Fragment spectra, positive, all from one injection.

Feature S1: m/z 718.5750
strong (>30%): 577.5176 [C37H69O4+ loss of C3H12NO3P] 718.5720 [precursor]
medium (5-30%): 184.0736 [C5H15NO4P+]
weak (<5%): 125.0004 185.0764 603.5248
Annotation?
ether phosphatidylcholine; PC O-32:1; C40H80NO7P; [M+H]+. Only the total of carbons and double bonds is known. Retention 6.6 min.

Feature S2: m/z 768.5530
strong (>30%): 627.5341 [C41H71O4+ loss of C2H8NO4P] 768.5576 [precursor]
medium (5-30%): 341.3052 [C21H41O3+]
weak (<5%): 184.0742 [C5H15NO4P+]
Which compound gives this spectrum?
Composition C43H79NO8P+; not identified further. Likely class: Glycerophospholipids. Estimated probability 0.99. Retention 6.9 min.

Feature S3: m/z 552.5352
strong (>30%): 264.2692 [C18H34N+] 534.5249 [C35H68NO2+ loss of H2O]
medium (5-30%): 252.2692 [C17H34N+] 282.2802 [C18H36NO+] 516.5139 [C35H66NO+ loss of 2 H2O] 552.5350 [precursor]
weak (<5%): 504.5152
What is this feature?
Fragments are those of a ceramide. Mass fits Cer 18:1;O2/17:0, C35H69NO3, as [M+H]+. Retention 7.0 min.

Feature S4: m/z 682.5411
strong (>30%): 337.2747 [C21H37O3+] 682.5421 [precursor]
medium (5-30%): 311.2379 [C22H31O+] 361.2726 [C23H37O3+] 385.2706 647.5007 [C43H67O4+ loss of H2O + NH3] 665.4948 665.5217
weak (<5%): 147.1170 [C11H15+] 157.1041 173.1351 203.1815 211.1485 213.1611 215.1794 [C16H23+] 227.1825 241.1558 269.2272 [C20H29+] 291.2066 293.2341 [C15H33O5+] 311.2532 361.2486
What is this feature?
Lipid: DG 40:8 (C43H68O5, [M+NH4]+). Sum composition; the individual chains are not resolved. Retention 7.1 min.

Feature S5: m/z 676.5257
strong (>30%): 313.2735 [C19H37O3+] 676.5283 [precursor]
medium (5-30%): 285.2417 [C17H33O3+] 364.2614 392.2912 [C20H43NO4P+] 535.5091
weak (<5%): 257.2460 [C16H33O2+] 266.2843 [C18H36N+] 279.2693 436.2809 438.2985 658.5160
Annotation?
C37H74NO7P, [M+H]+: PE O-32:1 or an isomer (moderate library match). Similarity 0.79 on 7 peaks. Retention 7.1 min.

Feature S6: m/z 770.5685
strong (>30%): 629.5507 [C41H73O4+ loss of C2H8NO4P]
medium (5-30%): 184.0739 [C5H15NO4P+]
weak (<5%): 341.3058
Identity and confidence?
Composition C43H81NO8P+; not identified further. Likely class: Glycerophospholipids. Estimated probability 1.00. Retention 7.2 min.

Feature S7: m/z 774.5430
strong (>30%): 385.2746 [C25H37O3+] 774.5403 [precursor]
medium (5-30%): 390.2771 633.5214
weak (<5%): 292.3006 305.2864 508.2825 [C27H43NO6P+] 756.5354 [C45H75NO6P+ loss of H2O] 772.0583
Which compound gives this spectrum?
C45H77NO7P+; most likely C45H76NO7P as [M+H]+. No structure assigned. Likely class: Glycerophospholipids. Estimated probability 1.00. Retention 6.7 min.

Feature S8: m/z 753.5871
strong (>30%): 753.5870 [precursor]
medium (5-30%): 570.5215 694.5135 [C38H74NNaO6P+ loss of C3H9N]
weak (<5%): 388.2867 612.5327
Annotation?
Lipid SM 36:1;O2 (C41H83N2O6P, [M+Na]+); chains and positions are not fixed. Estimated probability 0.95. Retention 6.6 min.

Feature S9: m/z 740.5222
strong (>30%): 599.5002 [C39H67O4+ loss of C2H8NO4P] 740.5190 [precursor]
medium (5-30%): 313.2733 [C19H37O3+]
weak (<5%): 330.2788
Annotation?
[M+H]+ of PE 36:4, C41H74NO8P (rule-based lipid annotation). Sum composition; the individual chains are not resolved. Retention 6.4 min.

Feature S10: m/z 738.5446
strong (>30%): 738.5457 [precursor]
medium (5-30%): 361.2727 [C23H37O3+] 378.2760 [C19H41NO4P+] 597.5184
weak (<5%): 184.0739 [C5H15NO4P+] 185.0767 186.0757 [C8H12NO4+] 203.1789 269.2276 [C20H29+] 280.3005 [C19H38N+] 293.2873 347.2567 [C22H35O3+] 392.2930 484.2835 [C25H43NO6P+] 580.5436 [C40H70NO+ loss of C2H7O6P] 623.5010 720.5244
What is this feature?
Composition C42H77NO7P+; not identified further. Estimated probability 1.00. Retention 7.0 min.

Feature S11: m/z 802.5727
strong (>30%): 802.5729 [precursor]
medium (5-30%): 184.0727 [C5H15NO4P+] 385.2748 [C25H37O3+] 390.2762 [C20H41NO4P+] 413.3058 661.5608 [C45H73O3+ loss of C2H8NO4P] 744.5859
weak (<5%): 292.3044 385.2932 418.3044 464.3181 [C30H42NO3+] 536.3123 [C29H47NO6P+] 654.5449 661.5344 [C41H74O4P+ loss of C6H7NO3] 687.6368 703.5580 719.5789 742.5068 749.4628 759.5098 776.5839 784.5549
Best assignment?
Composition C47H81NO7P+; not identified further. Estimated probability 0.91. Retention 7.1 min.

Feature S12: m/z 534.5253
strong (>30%): 264.2690 [C18H34N+] 534.5242 [precursor]
medium (5-30%): 252.2687 [C17H34N+] 282.2793 [C18H36NO+] 504.5099 516.5128 [C35H66NO+ loss of H2O]
weak (<5%): 270.2787
What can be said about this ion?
Level 3: Cer 18:1;O2/17:0 | C35H69NO3 | [M+H-H2O]+. Double-bond positions are not determined. Retention 7.1 min.

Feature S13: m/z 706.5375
strong (>30%): 706.5400 [precursor]
medium (5-30%): 184.0729 [C5H15NO4P+] 361.2742 [C23H37O3+] 565.5143
weak (<5%): 131.0881 171.1169 203.1751 269.2292 287.2388 293.2267 [C22H29+] 311.2379 385.2697 [C18H42O6P+] 563.5386 565.5390 671.5095 689.4859 689.5167 [C38H74O8P+ loss of NH3]
What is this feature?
Composition C38H77NO8P+; not identified further. Estimated probability 0.98. Retention 7.1 min.

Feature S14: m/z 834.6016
strong (>30%): 834.5949 [precursor]
medium (5-30%): 184.0724 [C5H15NO4P+] 831.9344
weak (<5%): 86.0978 125.0000 [C2H6O4P+] 166.0625 184.8582 184.9638 185.0650 185.1678 506.3591 524.3691 [C26H55NO7P+] 550.3270 [C30H49NO6P+] 651.5325
What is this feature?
[M+H]+ of PC 40:6, C48H84NO8P (rule-based lipid annotation). Sum composition; the individual chains are not resolved. Retention 6.8 min.

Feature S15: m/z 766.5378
strong (>30%): 625.5168 766.5365 [precursor]
medium (5-30%): 339.2896 [C21H39O3+]
Identity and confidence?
PE 38:5, C43H76NO8P, [M+H]+; phosphatidylethanolamine by its class-specific fragments. Retention 6.5 min.

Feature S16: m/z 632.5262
strong (>30%): 313.2742 [C19H37O3+] 615.4980 [C39H67O5+ loss of NH3] 632.5231 [precursor]
medium (5-30%): 201.1649 [C15H21+] 267.2113 [C20H27+] 285.2227 [C20H29O+] 359.2597 [C23H35O3+] 597.4865 [C39H65O4+ loss of H2O + NH3]
weak (<5%): 145.1015 173.1335 187.1486 257.2456
What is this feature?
Fragments are those of a diacylglycerol. Mass fits DG 16:0_20:5, C39H66O5, as [M+NH4]+. Retention 7.2 min.

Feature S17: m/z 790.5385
strong (>30%): 649.5162 790.5356 [precursor]
medium (5-30%): 605.5497 [C39H73O4+ loss of C6H4NO4P]
weak (<5%): 339.2896 354.2794 647.4481
Best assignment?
Level 3: PE 40:7 | C45H76NO8P | [M+H]+. Retention 6.4 min.

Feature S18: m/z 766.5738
strong (>30%): 766.5681 [precursor]
medium (5-30%): 184.0731 [C5H15NO4P+] 625.5165
weak (<5%): 341.3047 [C21H41O3+] 526.3268 651.5339 764.1172
What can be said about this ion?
ether phosphatidylcholine; PC O-36:5; C44H80NO7P; [M+H]+. Retention 6.7 min.

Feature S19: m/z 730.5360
strong (>30%): 385.2744 [C25H37O3+] 730.5390 [precursor]
medium (5-30%): 311.2375 [C22H31O+] 713.5134 [C47H69O5+ loss of NH3]
weak (<5%): 119.0857 184.0762 227.1819 293.2287 [C22H29+] 387.2874 695.5106
Annotation?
[M+NH4]+ of DG 22:6_22:6, C47H68O5 (rule-based lipid annotation). Retention 6.9 min.

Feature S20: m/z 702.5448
strong (>30%): 339.2896 [C21H39O3+] 702.5420 [precursor]
medium (5-30%): 313.2741 [C19H37O3+] 364.2613 390.2774 [C20H41NO4P+] 561.5220 [C37H69O3+ loss of C2H8NO4P]
weak (<5%): 265.2547 266.2863 [C18H36N+] 279.2689 311.2584 436.2850 462.2953 [C23H45NO6P+] 684.5370
Identity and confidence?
C39H77NO7P+; most likely C39H76NO7P as [M+H]+. No structure assigned. Likely class: Glycerophospholipids. Estimated probability 1.00. Retention 7.1 min.

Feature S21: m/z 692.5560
strong (>30%): 692.5558 [precursor]
medium (5-30%): 184.0733 [C5H15NO4P+] 551.5028 [C35H67O4+ loss of C3H12NO3P] 577.5205 [C37H69O4+ loss of CH10NO3P]
weak (<5%): 125.0009 313.2726 690.3358
Best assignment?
ether phosphatidylcholine; PC O-30:0; C38H78NO7P; [M+H]+. Retention 6.6 min.

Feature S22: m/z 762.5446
strong (>30%): 184.0733 [C5H15NO4P+] 185.0762
medium (5-30%): 125.0003 [C2H6O4P+] 186.0778 760.1560
weak (<5%): 86.0983
Best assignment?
Level 3: PC O-36:7 | C44H76NO7P | [M+H]+. Retention 6.8 min.

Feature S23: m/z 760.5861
strong (>30%): 760.5806 [precursor]
medium (5-30%): 184.0734 [C5H15NO4P+] 758.1592
weak (<5%): 86.0985 125.0007 [C2H6O4P+] 166.0636 184.8590 184.9669 185.0654 185.1691 186.2301 188.2270 478.3290 496.3396 [C24H51NO7P+] 504.3445 [C26H51NO6P+] 522.3549 [C26H53NO7P+] 577.5189 [C37H69O4+ loss of C5H14NO4P]
Which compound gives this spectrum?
Fragments are those of a phosphatidylcholine. Mass fits PC 34:1, C42H82NO8P, as [M+H]+. Retention 6.8 min.

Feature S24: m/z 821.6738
strong (>30%): 734.5677 [C40H81NO8P+ loss of C5H13N]
medium (5-30%): 184.0733 [C5H15NO4P+]
Best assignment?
Composition C45H94N2O8P+; not identified further. Likely class: Glycerophospholipids. Estimated probability 0.97. Retention 6.7 min.

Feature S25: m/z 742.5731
strong (>30%): 742.5724 [precursor]
medium (5-30%): 184.0737 [C5H15NO4P+] 601.5175 [C39H69O4+ loss of C3H12NO3P] 734.5638
weak (<5%): 125.0022 502.3314 627.5346 [C41H71O4+ loss of CH10NO3P] 725.5001 740.2065
Which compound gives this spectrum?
ether phosphatidylcholine; PC O-34:3; C42H80NO7P; [M+H]+. Retention 6.7 min.

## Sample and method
Source: Mus musculus
Enos background: +/+
Health: control
Material: retina
Genotype: db/m
Project: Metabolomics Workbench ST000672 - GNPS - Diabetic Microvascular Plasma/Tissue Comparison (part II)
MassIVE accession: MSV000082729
